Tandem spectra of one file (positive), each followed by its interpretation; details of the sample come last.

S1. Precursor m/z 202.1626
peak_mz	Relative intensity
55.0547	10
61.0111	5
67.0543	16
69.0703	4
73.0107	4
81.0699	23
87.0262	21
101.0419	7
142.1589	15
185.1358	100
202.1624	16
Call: Likely formula C11H23NS ([M+H]+, ion C11H24NS+). Estimated probability 0.92. RT 5.5 min.
Structure candidates for C11H23NS [M+H]+, most likely first: 2-octyl-1,3-thiazolidine, CCCCCCCCC1NCCS1 0.25 | not listed 0.75
Peaks: 202.1624 C11H24NS+ precursor | 185.1358 C11H21S+ (loss of NH3) | 142.1589 C9H20N+ (loss of C2H4S) | 101.0419 C5H9S+ (loss of C6H15N) | 87.0262 C4H7S+ (loss of C7H17N) | 81.0699 C6H9+ (loss of C5H15NS) | 73.0107 C3H5S+ (loss of C8H19N) | 69.0703 C5H9+ (loss of C6H15NS) | 67.0543 C5H7+ (loss of C6H17NS) | 61.0111 C2H5S+ (loss of C9H19N) | 55.0547 C4H7+ (loss of C7H17NS)

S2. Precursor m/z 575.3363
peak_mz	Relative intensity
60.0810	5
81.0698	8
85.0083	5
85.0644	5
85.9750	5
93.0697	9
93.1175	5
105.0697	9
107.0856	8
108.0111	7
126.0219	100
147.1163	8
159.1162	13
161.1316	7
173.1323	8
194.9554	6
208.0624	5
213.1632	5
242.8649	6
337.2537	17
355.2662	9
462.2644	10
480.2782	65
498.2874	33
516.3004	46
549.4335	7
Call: Likely formula C28H47NO8S ([M+NH4]+, ion C28H51N2O8S+). Likely class: Steroids and steroid derivatives. Estimated probability 0.93. RT 4.9 min.
Peaks: 498.2874 C26H44NO6S+ (loss of C2H7NO2) | 480.2782 C26H42NO5S+ (loss of C2H9NO3) | 462.2644 C26H40NO4S+ (loss of C2H11NO4) | 355.2662 C21H39O2S+ | 213.1632 C16H21+ | 173.1323 C13H17+ | 161.1316 C12H17+ | 159.1162 C12H15+ | 147.1163 C11H15+ | 126.0219 C2H8NO3S+ | 108.0111 C2H6NO2S+ | 107.0856 C8H11+ | 105.0697 C8H9+ | 93.0697 C7H9+ | 85.0644 C5H9O+ | 81.0698 C6H9+ | 60.0810 C3H10N+

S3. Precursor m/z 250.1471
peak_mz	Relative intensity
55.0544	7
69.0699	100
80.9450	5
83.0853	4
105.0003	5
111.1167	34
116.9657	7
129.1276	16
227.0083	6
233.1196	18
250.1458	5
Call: The ion is C11H24NO3S+. Estimated probability 1.00. RT 4.3 min.
Peaks: 250.1458 C11H24NO3S+ precursor | 233.1196 C11H21O3S+ (loss of NH3) | 129.1276 C8H17O+ (loss of C3H7NO2S) | 111.1167 C8H15+ (loss of C3H9NO3S) | 105.0003 C3H5O2S+ (loss of C8H19NO) | 83.0853 C6H11+ (loss of C5H13NO3S) | 69.0699 C5H9+ (loss of C6H15NO3S) | 55.0544 C4H7+ (loss of C7H17NO3S)

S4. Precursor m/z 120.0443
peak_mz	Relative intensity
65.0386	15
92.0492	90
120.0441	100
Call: Likely formula C7H5NO ([M+H]+, ion C7H6NO+). Estimated probability 0.98. RT 3.9 min.
Structure candidates for C7H5NO [M+H]+, most likely first: 2-Hydroxybenzonitrile, N#Cc1ccccc1O 0.44 | 4-Hydroxybenzonitrile, N#Cc1ccc(O)cc1 0.18 | Anthranil, c1ccc2nocc2c1 0.04 | not listed 0.34
Peaks: 120.0441 C7H6NO+ precursor | 92.0492 C6H6N+ (loss of CO) | 65.0386 C5H5+ (loss of C2HNO)

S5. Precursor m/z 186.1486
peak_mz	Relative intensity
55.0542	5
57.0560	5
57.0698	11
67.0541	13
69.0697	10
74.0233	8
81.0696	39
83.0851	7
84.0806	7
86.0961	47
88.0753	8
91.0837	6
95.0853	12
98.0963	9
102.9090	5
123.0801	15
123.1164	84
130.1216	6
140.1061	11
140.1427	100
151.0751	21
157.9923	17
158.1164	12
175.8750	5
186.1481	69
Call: Likely formula C10H19NO2 ([M+H]+, ion C10H20NO2+). Likely class: Carboxylic acids and derivatives. Estimated probability 0.85. RT 4.2 min.
Structure candidates for C10H19NO2 [M+H]+, most likely first: 2-aminodec-9-enoic acid, C=CCCCCCCC(N)C(=O)O 0.14 | 5-pentylpyrrolidine-2-carboxylic acid, CCCCCC1CCC(C(=O)O)N1 0.12 | 6-butylpiperidine-2-carboxylic acid, CCCCC1CCCC(C(=O)O)N1 0.03 | not listed 0.71
Peaks: 186.1481 C10H20NO2+ precursor | 158.1164 C8H16NO2+ (loss of C2H4) | 140.1427 C9H18N+ (loss of CH2O2) | 140.1061 C8H14NO+ (loss of C2H6O) | 130.1216 C7H16NO+ (loss of C3H4O) | 123.1164 C9H15+ (loss of CH5NO2) | 123.0801 C8H11O+ (loss of C2H9NO) | 98.0963 C6H12N+ (loss of C4H8O2) | 95.0853 C7H11+ (loss of C3H9NO2) | 88.0753 C4H10NO+ (loss of C6H10O) | 86.0961 C5H12N+ (loss of C5H8O2) | 84.0806 C5H10N+ (loss of C5H10O2) | 83.0851 C6H11+ (loss of C4H9NO2) | 81.0696 C6H9+ (loss of C4H11NO2) | 74.0233 C2H4NO2+ (loss of C8H16) | 69.0697 C5H9+ (loss of C5H11NO2) | 67.0541 C5H7+ (loss of C5H13NO2) | 57.0698 C4H9+ (loss of C6H11NO2) | 55.0542 C4H7+ (loss of C6H13NO2)

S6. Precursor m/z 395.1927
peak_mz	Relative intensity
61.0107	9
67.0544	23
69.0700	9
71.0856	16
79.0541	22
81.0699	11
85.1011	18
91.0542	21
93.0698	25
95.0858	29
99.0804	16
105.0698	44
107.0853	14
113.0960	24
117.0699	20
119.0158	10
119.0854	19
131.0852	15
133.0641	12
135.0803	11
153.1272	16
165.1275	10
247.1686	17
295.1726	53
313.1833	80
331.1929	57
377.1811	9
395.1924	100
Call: Ion C24H25F2N2O+; neutral C24H24F2N2O, RDBE 13; structure open. RT 5.5 min.
Peaks: 395.1924 C24H25F2N2O+ precursor | 377.1811 C24H23F2N2+ (loss of H2O) | 331.1929 C23H25NO+• | 313.1833 C20H24FNO+• | 165.1275 C11H17O+ | 153.1272 C10H17O+ | 135.0803 C9H11O+ | 133.0641 C9H9O+ | 131.0852 C10H11+ | 113.0960 C7H13O+ | 107.0853 C8H11+ | 99.0804 C6H11O+ | 95.0858 C7H11+ | 93.0698 C7H9+ | 85.1011 C6H13+ | 81.0699 C6H9+ | 79.0541 C6H7+ | 71.0856 C5H11+ | 69.0700 C5H9+ | 67.0544 C5H7+

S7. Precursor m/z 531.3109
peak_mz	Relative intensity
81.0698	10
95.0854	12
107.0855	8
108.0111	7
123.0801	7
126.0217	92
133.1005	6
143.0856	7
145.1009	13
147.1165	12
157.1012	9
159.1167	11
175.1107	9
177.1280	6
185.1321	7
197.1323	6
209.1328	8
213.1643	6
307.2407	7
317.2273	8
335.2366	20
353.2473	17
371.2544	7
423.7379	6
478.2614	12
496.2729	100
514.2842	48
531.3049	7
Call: Likely formula C26H43NO7S ([M+NH4]+, ion C26H47N2O7S+). Likely class: Steroids and steroid derivatives. Estimated probability 0.93. RT 5.1 min.
Structure candidates for C26H43NO7S [M+NH4]+, most likely first: 7-oxo-taurodeoxycholate, CC(CCC(=O)NCCS(=O)(=O)O)C1CCC2C3C(=O)CC4CC(O)CCC4(C)C3CC(O)C12C 0.17 | CC(CCC(=O)NCCS(=O)(=O)O)C1CCC2C3C(=O)C(O)C4CC(O)CCC4(C)C3CCC12C (in silico) 0.09 | not listed 0.74
Peaks: 531.3049 C26H47N2O7S+ precursor | 496.2729 C26H42NO6S+ (loss of H2O + NH3) | 478.2614 C26H40NO5S+ (loss of 2 H2O + NH3) | 371.2544 C19H35N2O5+ (loss of C7H12O2S) | 209.1328 C16H17+ | 197.1323 C15H17+ | 185.1321 C14H17+ | 175.1107 C12H15O+ | 159.1167 C12H15+ | 157.1012 C12H13+ | 147.1165 C11H15+ | 145.1009 C11H13+ | 143.0856 C11H11+ | 133.1005 C10H13+ | 126.0217 C2H8NO3S+ | 123.0801 C8H11O+ | 108.0111 C2H6NO2S+ | 107.0855 C8H11+ | 95.0854 C7H11+ | 81.0698 C6H9+

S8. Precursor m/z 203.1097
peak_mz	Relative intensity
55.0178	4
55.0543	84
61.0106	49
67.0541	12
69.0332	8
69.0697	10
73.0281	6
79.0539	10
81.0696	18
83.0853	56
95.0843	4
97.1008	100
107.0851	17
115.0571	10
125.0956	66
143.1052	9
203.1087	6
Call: The ion is C10H19O2S+. Estimated probability 0.98. RT 4.5 min.
Peaks: 203.1087 C10H19O2S+ precursor | 125.0956 C8H13O+ (loss of C2H6OS) | 115.0571 C6H11S+ (loss of C4H8O2) | 107.0851 C8H11+ (loss of C2H8O2S) | 97.1008 C7H13+ (loss of C3H6O2S) | 95.0843 C7H11+ (loss of C3H8O2S) | 83.0853 C6H11+ (loss of C4H8O2S) | 81.0696 C6H9+ (loss of C4H10O2S) | 79.0539 C6H7+ (loss of C4H12O2S) | 73.0281 C3H5O2+ (loss of C7H14S) | 69.0697 C5H9+ (loss of C5H10O2S) | 69.0332 C4H5O+ (loss of C6H14OS) | 67.0541 C5H7+ (loss of C5H12O2S) | 61.0106 C2H5S+ (loss of C8H14O2) | 55.0543 C4H7+ (loss of C6H12O2S) | 55.0178 C3H3O+ (loss of C7H16OS)

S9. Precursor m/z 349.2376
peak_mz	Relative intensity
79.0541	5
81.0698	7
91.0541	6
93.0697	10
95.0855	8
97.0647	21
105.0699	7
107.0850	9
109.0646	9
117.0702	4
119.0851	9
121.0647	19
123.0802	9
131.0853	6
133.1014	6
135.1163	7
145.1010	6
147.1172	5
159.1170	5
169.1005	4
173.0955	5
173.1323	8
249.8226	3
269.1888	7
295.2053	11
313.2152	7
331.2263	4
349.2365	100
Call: Likely formula C21H32O4 ([M+H]+, ion C21H33O4+). Estimated probability 0.95. RT 5.1 min.
Structure candidates for C21H32O4 [M+H]+, most likely first: 20beta-dihydrocorticosterone, CC12CCC(=O)C=C1CCC1C2C(O)CC2(C)C(C(O)CO)CCC12 0.52 | CC12CCC3C(CCC4=CC(=O)CC(O)C43C)C1CCC2C(O)CO 0.05 | not listed 0.43
Peaks: 349.2365 C21H33O4+ precursor | 331.2263 C21H31O3+ (loss of H2O) | 313.2152 C21H29O2+ (loss of 2 H2O) | 295.2053 C21H27O+ (loss of 3 H2O) | 269.1888 C19H25O+ (loss of C2H8O3) | 173.1323 C13H17+ (loss of C8H16O4) | 173.0955 C12H13O+ (loss of C9H20O3) | 169.1005 C13H13+ (loss of C8H20O4) | 159.1170 C12H15+ (loss of C9H18O4) | 147.1172 C11H15+ | 145.1010 C11H13+ | 135.1163 C10H15+ | 133.1014 C10H13+ | 131.0853 C10H11+ | 123.0802 C8H11O+ | 121.0647 C8H9O+ | 119.0851 C9H11+ | 117.0702 C9H9+ | 109.0646 C7H9O+ | 107.0850 C8H11+ | 105.0699 C8H9+ | 97.0647 C6H9O+ | 95.0855 C7H11+ | 93.0697 C7H9+ | 91.0541 C7H7+ | 81.0698 C6H9+ | 79.0541 C6H7+

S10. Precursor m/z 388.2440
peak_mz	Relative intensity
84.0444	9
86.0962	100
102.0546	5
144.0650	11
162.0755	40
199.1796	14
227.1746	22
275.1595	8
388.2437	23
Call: Likely formula C18H33N3O6 ([M+H]+, ion C18H34N3O6+). Estimated probability 0.99. RT 4.0 min.
Peaks: 388.2437 C18H34N3O6+ precursor | 275.1595 C12H23N2O5+ (loss of C6H11NO) | 227.1746 C12H23N2O2+ (loss of C6H11NO4) | 199.1796 C11H23N2O+ (loss of C7H11NO5) | 162.0755 C6H12NO4+ | 144.0650 C6H10NO3+ | 102.0546 C4H8NO2+ | 86.0962 C5H12N+ | 84.0444 C4H6NO+

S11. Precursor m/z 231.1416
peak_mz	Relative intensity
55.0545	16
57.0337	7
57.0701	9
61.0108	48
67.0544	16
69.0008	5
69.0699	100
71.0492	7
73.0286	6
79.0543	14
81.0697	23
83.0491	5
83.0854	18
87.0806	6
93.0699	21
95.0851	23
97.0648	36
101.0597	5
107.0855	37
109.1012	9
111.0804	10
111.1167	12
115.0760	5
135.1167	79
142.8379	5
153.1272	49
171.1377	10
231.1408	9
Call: The ion is C12H23O2S+. Estimated probability 0.99. RT 5.2 min.
Peaks: 231.1408 C12H23O2S+ precursor | 171.1377 C10H19O2+ (loss of C2H4S) | 153.1272 C10H17O+ (loss of C2H6OS) | 135.1167 C10H15+ (loss of C2H8O2S) | 115.0760 C6H11O2+ (loss of C6H12S) | 111.1167 C8H15+ (loss of C4H8O2S) | 111.0804 C7H11O+ (loss of C5H12OS) | 109.1012 C8H13+ (loss of C4H10O2S) | 107.0855 C8H11+ (loss of C4H12O2S) | 101.0597 C5H9O2+ (loss of C7H14S) | 97.0648 C6H9O+ (loss of C6H14OS) | 95.0851 C7H11+ (loss of C5H12O2S) | 93.0699 C7H9+ (loss of C5H14O2S) | 87.0806 C5H11O+ (loss of C7H12OS) | 83.0854 C6H11+ (loss of C6H12O2S) | 83.0491 C5H7O+ (loss of C7H16OS) | 81.0697 C6H9+ (loss of C6H14O2S) | 79.0543 C6H7+ (loss of C6H16O2S) | 73.0286 C3H5O2+ (loss of C9H18S) | 71.0492 C4H7O+ (loss of C8H16OS) | 69.0699 C5H9+ (loss of C7H14O2S) | 67.0544 C5H7+ (loss of C7H16O2S) | 61.0108 C2H5S+ (loss of C10H18O2) | 57.0701 C4H9+ (loss of C8H14O2S) | 57.0337 C3H5O+ (loss of C9H18OS) | 55.0545 C4H7+ (loss of C8H16O2S)

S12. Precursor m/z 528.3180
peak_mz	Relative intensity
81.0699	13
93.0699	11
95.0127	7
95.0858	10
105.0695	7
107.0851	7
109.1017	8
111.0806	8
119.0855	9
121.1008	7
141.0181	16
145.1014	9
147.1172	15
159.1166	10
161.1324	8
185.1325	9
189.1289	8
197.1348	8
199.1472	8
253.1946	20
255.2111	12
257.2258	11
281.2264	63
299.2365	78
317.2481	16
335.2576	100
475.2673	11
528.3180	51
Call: Likely formula C27H42O9 ([M+NH4]+, ion C27H46NO9+). Estimated probability 0.90. RT 5.5 min.
Peaks: 528.3180 C27H46NO9+ precursor | 475.2673 C27H39O7+ (loss of 2 H2O + NH3) | 335.2576 C21H35O3+ (loss of C6H11NO6) | 299.2365 C21H31O+ | 281.2264 C21H29+ | 257.2258 C19H29+ | 255.2111 C19H27+ | 253.1946 C19H25+ | 199.1472 C15H19+ | 185.1325 C14H17+ | 161.1324 C12H17+ | 159.1166 C12H15+ | 147.1172 C11H15+ | 145.1014 C11H13+ | 141.0181 C6H5O4+ | 121.1008 C9H13+ | 119.0855 C9H11+ | 111.0806 C7H11O+ | 109.1017 C8H13+ | 107.0851 C8H11+ | 105.0695 C8H9+ | 95.0858 C7H11+ | 95.0127 C5H3O2+ | 93.0699 C7H9+ | 81.0699 C6H9+

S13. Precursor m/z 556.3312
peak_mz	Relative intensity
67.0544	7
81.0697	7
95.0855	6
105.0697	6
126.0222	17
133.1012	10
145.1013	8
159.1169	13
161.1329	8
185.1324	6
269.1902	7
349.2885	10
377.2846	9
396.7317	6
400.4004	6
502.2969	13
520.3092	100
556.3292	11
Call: The ion is C29H50NO7S+. Estimated probability 0.98. RT 5.5 min.
Peaks: 556.3292 C29H50NO7S+ precursor | 520.3092 C29H46NO5S+ (loss of 2 H2O) | 502.2969 C29H44NO4S+ (loss of 3 H2O) | 349.2885 C26H37+ | 269.1902 C19H25O+ | 185.1324 C14H17+ | 161.1329 C12H17+ | 159.1169 C12H15+ | 145.1013 C11H13+ | 133.1012 C10H13+ | 126.0222 C2H8NO3S+ | 105.0697 C8H9+ | 95.0855 C7H11+ | 81.0697 C6H9+ | 67.0544 C5H7+

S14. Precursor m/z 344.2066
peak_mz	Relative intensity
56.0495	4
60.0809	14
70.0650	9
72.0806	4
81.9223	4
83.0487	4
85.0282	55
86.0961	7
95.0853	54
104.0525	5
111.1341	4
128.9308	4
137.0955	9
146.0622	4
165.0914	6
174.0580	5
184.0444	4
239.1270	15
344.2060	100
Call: Fragments are those of a acylcarnitine. Mass fits CAR 10:2;O2, C17H29NO6, as [M+H]+. RT 4.1 min.
Peaks: 344.2060 C17H30NO6+ precursor | 239.1270 C13H19O4+ (loss of C4H11NO2) | 165.0914 C10H13O2+ (loss of C7H17NO4) | 137.0955 C9H13O+ | 95.0853 C7H11+ | 86.0961 C5H12N+ | 85.0282 C4H5O2+ | 83.0487 C5H7O+ | 72.0806 C4H10N+ | 70.0650 C4H8N+ | 60.0809 C3H10N+ | 56.0495 C3H6N+

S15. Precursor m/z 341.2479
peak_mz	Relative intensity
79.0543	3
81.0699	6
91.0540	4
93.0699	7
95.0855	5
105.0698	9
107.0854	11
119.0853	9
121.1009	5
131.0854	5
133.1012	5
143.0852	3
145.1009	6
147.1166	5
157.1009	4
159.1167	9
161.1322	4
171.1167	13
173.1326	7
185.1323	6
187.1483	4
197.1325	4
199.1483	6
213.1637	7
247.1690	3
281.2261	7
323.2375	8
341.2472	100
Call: The ion is C23H33O2+. Estimated probability 1.00. RT 5.7 min.
Peaks: 341.2472 C23H33O2+ precursor | 281.2261 C21H29+ (loss of C2H4O2) | 247.1690 C16H23O2+ (loss of C7H10) | 213.1637 C16H21+ (loss of C7H12O2) | 199.1483 C15H19+ (loss of C8H14O2) | 197.1325 C15H17+ (loss of C8H16O2) | 187.1483 C14H19+ (loss of C9H14O2) | 185.1323 C14H17+ (loss of C9H16O2) | 173.1326 C13H17+ (loss of C10H16O2) | 171.1167 C13H15+ (loss of C10H18O2) | 161.1322 C12H17+ (loss of C11H16O2) | 159.1167 C12H15+ (loss of C11H18O2) | 157.1009 C12H13+ (loss of C11H20O2) | 147.1166 C11H15+ (loss of C12H18O2) | 145.1009 C11H13+ (loss of C12H20O2) | 143.0852 C11H11+ (loss of C12H22O2) | 133.1012 C10H13+ | 131.0854 C10H11+ | 121.1009 C9H13+ | 119.0853 C9H11+ | 107.0854 C8H11+ | 105.0698 C8H9+ | 95.0855 C7H11+ | 93.0699 C7H9+ | 91.0540 C7H7+ | 81.0699 C6H9+ | 79.0543 C6H7+

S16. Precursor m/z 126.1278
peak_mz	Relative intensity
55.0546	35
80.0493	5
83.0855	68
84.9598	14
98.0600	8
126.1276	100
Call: The ion is C8H16N+. Likely class: Organonitrogen compounds. Estimated probability 1.00. RT 5.5 min.
Peaks: 126.1276 C8H16N+ precursor | 83.0855 C6H11+ (loss of C2H5N) | 55.0546 C4H7+ (loss of C4H9N)

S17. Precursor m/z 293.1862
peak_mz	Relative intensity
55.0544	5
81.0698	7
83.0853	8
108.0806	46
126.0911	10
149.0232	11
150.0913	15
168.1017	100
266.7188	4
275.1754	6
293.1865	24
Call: The ion is C16H25N2O3+. Estimated probability 0.98. RT 5.2 min.
Peaks: 293.1865 C16H25N2O3+ precursor | 275.1754 C16H23N2O2+ (loss of H2O) | 168.1017 C9H14NO2+ (loss of C7H11NO) | 150.0913 C9H12NO+ (loss of C7H13NO2) | 149.0232 C8H5O3+ (loss of C8H20N2) | 126.0911 C7H12NO+ (loss of C9H13NO2) | 108.0806 C7H10N+ (loss of C9H15NO3) | 83.0853 C6H11+ | 81.0698 C6H9+ | 55.0544 C4H7+

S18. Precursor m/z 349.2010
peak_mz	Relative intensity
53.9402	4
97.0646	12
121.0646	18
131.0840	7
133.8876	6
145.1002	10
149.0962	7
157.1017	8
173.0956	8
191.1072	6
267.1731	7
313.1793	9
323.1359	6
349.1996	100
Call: The ion is C20H29O5+. Estimated probability 0.91. RT 4.4 min.
Structure candidates for C20H28O5 [M+H]+, most likely first: CC12CCC3C(CCC4=CC(=O)CCC43CO)C1(O)CCC2C(=O)O 0.13 | CC12CCC(=O)C=C1CCC1C2C(O)CC2(C)C1CCC2(O)C(=O)O 0.09 | CC(=O)C1C(O)C(O)C2C1CC(O)C1C2CCC2=CC(=O)CCC21C 0.07 | not listed 0.71
Peaks: 349.1996 C20H29O5+ precursor | 313.1793 C20H25O3+ (loss of 2 H2O) | 267.1731 C19H23O+ (loss of CH6O4) | 173.0956 C12H13O+ (loss of C8H16O4) | 157.1017 C12H13+ (loss of C8H16O5) | 149.0962 C10H13O+ | 145.1002 C11H13+ | 121.0646 C8H9O+ | 97.0646 C6H9O+

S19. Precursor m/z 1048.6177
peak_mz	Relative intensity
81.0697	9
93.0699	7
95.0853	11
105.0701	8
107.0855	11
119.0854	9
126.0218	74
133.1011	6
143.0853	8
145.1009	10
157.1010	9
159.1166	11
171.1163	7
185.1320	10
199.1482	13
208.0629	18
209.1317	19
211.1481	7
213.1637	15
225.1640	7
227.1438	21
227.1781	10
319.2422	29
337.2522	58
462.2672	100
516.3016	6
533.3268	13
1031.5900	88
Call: The ion is C52H94N3O14S2+. Another ion of the same compound would help confirm this. Estimated probability 0.98. RT 5.3 min.
Peaks: 1031.5900 C52H91N2O14S2+ (loss of NH3) | 319.2422 C24H31+ | 227.1781 C17H23+ | 225.1640 C17H21+ | 213.1637 C16H21+ | 211.1481 C16H19+ | 208.0629 C7H14NO4S+ | 199.1482 C15H19+ | 185.1320 C14H17+ | 171.1163 C13H15+ | 159.1166 C12H15+ | 157.1010 C12H13+ | 145.1009 C11H13+ | 143.0853 C11H11+ | 133.1011 C10H13+ | 126.0218 C2H8NO3S+ | 119.0854 C9H11+ | 107.0855 C8H11+ | 105.0701 C8H9+ | 95.0853 C7H11+ | 93.0699 C7H9+ | 81.0697 C6H9+

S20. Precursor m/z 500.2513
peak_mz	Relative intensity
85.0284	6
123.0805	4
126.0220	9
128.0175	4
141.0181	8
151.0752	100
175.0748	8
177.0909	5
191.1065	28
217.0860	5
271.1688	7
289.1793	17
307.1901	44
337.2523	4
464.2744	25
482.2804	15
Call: Likely formula C24H34O10 ([M+NH4]+, ion C24H38NO10+). Estimated probability 0.97. RT 5.4 min.
Peaks: 307.1901 C18H27O4+ (loss of C6H11NO6) | 289.1793 C18H25O3+ | 271.1688 C18H23O2+ | 217.0860 C13H13O3+ | 191.1065 C12H15O2+ | 177.0909 C11H13O2+ | 175.0748 C11H11O2+ | 151.0752 C9H11O2+ | 141.0181 C6H5O4+ | 123.0805 C8H11O+ | 85.0284 C4H5O2+

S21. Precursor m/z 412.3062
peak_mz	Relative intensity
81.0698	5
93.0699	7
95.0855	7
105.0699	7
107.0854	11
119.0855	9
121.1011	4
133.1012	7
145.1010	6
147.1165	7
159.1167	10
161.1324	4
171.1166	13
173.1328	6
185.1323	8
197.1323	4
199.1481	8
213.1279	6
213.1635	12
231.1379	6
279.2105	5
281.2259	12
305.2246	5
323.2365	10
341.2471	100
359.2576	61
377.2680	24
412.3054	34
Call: The ion is C23H42NO5+. Likely class: Steroids and steroid derivatives. Estimated probability 1.00. RT 5.7 min.
Peaks: 412.3054 C23H42NO5+ precursor | 377.2680 C23H37O4+ (loss of H2O + NH3) | 359.2576 C23H35O3+ (loss of 2 H2O + NH3) | 341.2471 C23H33O2+ (loss of H9NO3) | 323.2365 C23H31O+ (loss of H11NO4) | 281.2259 C21H29+ (loss of C2H13NO5) | 279.2105 C21H27+ (loss of C2H15NO5) | 213.1635 C16H21+ (loss of C7H21NO5) | 199.1481 C15H19+ | 197.1323 C15H17+ | 185.1323 C14H17+ | 173.1328 C13H17+ | 171.1166 C13H15+ | 161.1324 C12H17+ | 159.1167 C12H15+ | 147.1165 C11H15+ | 145.1010 C11H13+ | 133.1012 C10H13+ | 121.1011 C9H13+ | 119.0855 C9H11+ | 107.0854 C8H11+ | 105.0699 C8H9+ | 95.0855 C7H11+ | 93.0699 C7H9+ | 81.0698 C6H9+

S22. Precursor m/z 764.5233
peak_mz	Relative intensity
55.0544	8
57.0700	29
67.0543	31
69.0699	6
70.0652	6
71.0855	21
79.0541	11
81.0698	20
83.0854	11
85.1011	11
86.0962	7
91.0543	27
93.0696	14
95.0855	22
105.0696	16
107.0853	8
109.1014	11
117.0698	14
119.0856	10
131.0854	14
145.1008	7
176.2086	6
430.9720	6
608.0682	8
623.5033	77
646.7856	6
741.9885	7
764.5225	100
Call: Level 3: PE 38:6 | C43H74NO8P | [M+H]+. RT 5.2 min.
Peaks: 764.5225 C43H75NO8P+ precursor | 623.5033 C41H67O4+ (loss of C2H8NO4P) | 145.1008 C11H13+ | 131.0854 C10H11+ | 119.0856 C9H11+ | 117.0698 C9H9+ | 109.1014 C8H13+ | 107.0853 C8H11+ | 105.0696 C8H9+ | 95.0855 C7H11+ | 93.0696 C7H9+ | 91.0543 C7H7+ | 85.1011 C6H13+ | 83.0854 C6H11+ | 81.0698 C6H9+ | 79.0541 C6H7+ | 71.0855 C5H11+ | 70.0652 C4H8N+ | 69.0699 C5H9+ | 67.0543 C5H7+ | 57.0700 C4H9+ | 55.0544 C4H7+

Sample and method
Species: Mus musculus
Mass spectrometer: Q Exactive
Study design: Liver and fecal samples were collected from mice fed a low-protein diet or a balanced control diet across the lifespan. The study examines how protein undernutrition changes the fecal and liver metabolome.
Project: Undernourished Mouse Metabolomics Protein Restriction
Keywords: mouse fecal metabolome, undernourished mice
